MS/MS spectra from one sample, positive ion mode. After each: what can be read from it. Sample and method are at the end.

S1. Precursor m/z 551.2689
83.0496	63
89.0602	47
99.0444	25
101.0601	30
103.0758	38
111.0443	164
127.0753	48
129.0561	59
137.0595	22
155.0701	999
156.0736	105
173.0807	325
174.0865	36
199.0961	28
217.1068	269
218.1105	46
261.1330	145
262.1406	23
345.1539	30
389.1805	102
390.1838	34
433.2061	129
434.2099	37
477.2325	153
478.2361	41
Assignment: Ion formula C25H43O13+; adduct and structure open. Another ion of the same compound would help confirm this. Confidence 0.93. RT 257 s.
Annotated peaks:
83.0496 = C5H7O+
89.0602 = C4H9O2+
111.0443 = C6H7O2+
127.0753 = C7H11O2+
129.0561 = C6H9O3+
217.1068 = C10H17O5+
261.1330 = C12H21O6+
389.1805 = C18H29O9+ (C7H14O4 lost)
433.2061 = C20H33O10+ (C5H10O3 lost)
477.2325 = C22H37O11+ (C3H6O2 lost)

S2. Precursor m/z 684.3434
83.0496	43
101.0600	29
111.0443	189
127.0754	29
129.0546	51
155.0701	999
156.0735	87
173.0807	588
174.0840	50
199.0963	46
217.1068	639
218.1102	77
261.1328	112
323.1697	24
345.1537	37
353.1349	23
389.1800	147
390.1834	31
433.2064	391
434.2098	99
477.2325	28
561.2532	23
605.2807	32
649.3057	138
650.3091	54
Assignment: C30H54NO16+; most likely C30H50O16 as [M+NH4]+. No structure assigned. Class: Carboxylic acids and derivatives. Confidence 0.96. RT 248 s.
Annotated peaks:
83.0496 = C5H7O+
111.0443 = C6H7O2+
129.0546 = C6H9O3+
199.0963 = C10H15O4+
217.1068 = C10H17O5+
261.1328 = C12H21O6+
389.1800 = C18H29O9+
433.2064 = C20H33O10+
649.3057 = C30H49O15+ (H2O + NH3 lost)

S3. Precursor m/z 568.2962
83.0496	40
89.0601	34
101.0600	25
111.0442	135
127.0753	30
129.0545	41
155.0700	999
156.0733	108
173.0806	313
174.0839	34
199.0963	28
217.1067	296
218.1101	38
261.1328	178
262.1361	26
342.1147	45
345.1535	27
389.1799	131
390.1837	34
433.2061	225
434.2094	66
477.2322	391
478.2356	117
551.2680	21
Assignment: C25H46NO13+; most likely C25H42O13 as [M+NH4]+. No structure assigned. Confidence 0.96. RT 256 s.
Annotated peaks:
83.0496 = C5H7O+
111.0442 = C6H7O2+
129.0545 = C6H9O3+
217.1067 = C10H17O5+
261.1328 = C12H21O6+
389.1799 = C18H29O9+ (C7H17NO4 lost)
433.2061 = C20H33O10+ (C5H13NO3 lost)
477.2322 = C22H37O11+ (C3H9NO2 lost)

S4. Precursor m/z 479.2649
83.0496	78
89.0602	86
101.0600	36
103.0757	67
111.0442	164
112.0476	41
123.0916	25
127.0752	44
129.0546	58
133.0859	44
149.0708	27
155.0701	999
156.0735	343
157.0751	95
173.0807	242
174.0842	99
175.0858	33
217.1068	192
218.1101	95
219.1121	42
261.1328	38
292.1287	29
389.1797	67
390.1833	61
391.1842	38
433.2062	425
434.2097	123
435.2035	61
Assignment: Unassigned. RT 252 s.

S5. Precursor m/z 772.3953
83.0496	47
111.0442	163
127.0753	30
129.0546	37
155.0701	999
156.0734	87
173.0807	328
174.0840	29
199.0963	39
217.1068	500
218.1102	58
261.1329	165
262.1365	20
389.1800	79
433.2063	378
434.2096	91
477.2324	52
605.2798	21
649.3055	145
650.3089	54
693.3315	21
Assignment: C34H62NO18+; most likely C34H58O18 as [M+NH4]+. No structure assigned. Confidence 0.92. RT 253 s.
Annotated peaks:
83.0496 = C5H7O+
111.0442 = C6H7O2+
217.1068 = C10H17O5+
261.1329 = C12H21O6+
389.1800 = C18H29O9+
433.2063 = C20H33O10+
477.2324 = C22H37O11+

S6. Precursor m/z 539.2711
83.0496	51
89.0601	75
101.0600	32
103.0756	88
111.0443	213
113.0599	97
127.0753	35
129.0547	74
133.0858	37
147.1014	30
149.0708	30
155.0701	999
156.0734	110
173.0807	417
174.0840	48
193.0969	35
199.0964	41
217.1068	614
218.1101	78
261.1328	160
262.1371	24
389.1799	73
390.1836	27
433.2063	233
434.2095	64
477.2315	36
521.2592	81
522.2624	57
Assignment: C24H43O13+; most likely C24H42O13 as [M+H]+. No structure assigned. Class: Carboxylic acids and derivatives. Confidence 0.98. RT 256 s.
Annotated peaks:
83.0496 = C5H7O+
89.0601 = C4H9O2+
103.0756 = C5H11O2+
111.0443 = C6H7O2+
113.0599 = C6H9O2+
129.0547 = C6H9O3+
199.0964 = C10H15O4+
217.1068 = C10H17O5+
261.1328 = C12H21O6+
389.1799 = C18H29O9+ (C6H14O4 lost)
433.2063 = C20H33O10+ (C4H10O3 lost)
521.2592 = C24H41O12+ (H2O lost)
Structure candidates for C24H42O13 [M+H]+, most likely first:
O=C(CCCCC(=O)OCCOCCOC(=O)CCCCC(=O)OCCOCCO)OCCOCCO (in silico), p=0.13
something else, p=0.87

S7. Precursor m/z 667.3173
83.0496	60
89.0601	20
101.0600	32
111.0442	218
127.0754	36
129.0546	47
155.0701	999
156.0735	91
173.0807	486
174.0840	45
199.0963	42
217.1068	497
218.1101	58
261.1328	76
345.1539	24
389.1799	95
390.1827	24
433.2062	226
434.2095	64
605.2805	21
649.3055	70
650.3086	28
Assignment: C30H51O16+; most likely C30H50O16 as [M+H]+. No structure assigned. Class: Carboxylic acids and derivatives. Confidence 0.97. RT 248 s.
Annotated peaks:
83.0496 = C5H7O+
111.0442 = C6H7O2+
129.0546 = C6H9O3+
199.0963 = C10H15O4+
217.1068 = C10H17O5+
261.1328 = C12H21O6+
389.1799 = C18H29O9+
433.2062 = C20H33O10+
649.3055 = C30H49O15+ (H2O lost)

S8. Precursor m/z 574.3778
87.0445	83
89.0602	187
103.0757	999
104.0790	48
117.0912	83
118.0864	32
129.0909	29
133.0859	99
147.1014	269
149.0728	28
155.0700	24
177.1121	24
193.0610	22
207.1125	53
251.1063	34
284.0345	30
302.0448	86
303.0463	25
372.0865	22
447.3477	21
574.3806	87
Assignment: C26H56NO12+; most likely C26H52O12 as [M+NH4]+. No structure assigned. Class: Organooxygen compounds. Confidence 0.96. RT 240 s.
Annotated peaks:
87.0445 = C4H7O2+
89.0602 = C4H9O2+
103.0757 = C5H11O2+
117.0912 = C6H13O2+
133.0859 = C6H13O3+
147.1014 = C7H15O3+
574.3806 = C26H56NO12+ (precursor)
Structure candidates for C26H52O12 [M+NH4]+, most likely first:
C=CCOCCOCCOCCOCCOCCOCCOCCOCCOCCOCCOCCOC, p=0.50
COCCOCCOCCOCCOCCOCCOCCOCCOCCOCCOC1CCCCO1, p=0.06
COCCOCCOCCOCCOCCOCCOCCOCCOCCOCCC(=O)OC(C)(C)C, p=0.05
something else, p=0.39

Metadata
Sample origin: Homo sapiens
Mass spectrometer: Q Exactive
Preparation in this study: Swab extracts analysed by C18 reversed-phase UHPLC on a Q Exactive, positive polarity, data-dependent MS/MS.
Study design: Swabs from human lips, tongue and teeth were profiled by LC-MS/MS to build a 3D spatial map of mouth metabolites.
Method: C18 RP-UHPLC, Q Exactive, positive mode
Material: mouth swab
Data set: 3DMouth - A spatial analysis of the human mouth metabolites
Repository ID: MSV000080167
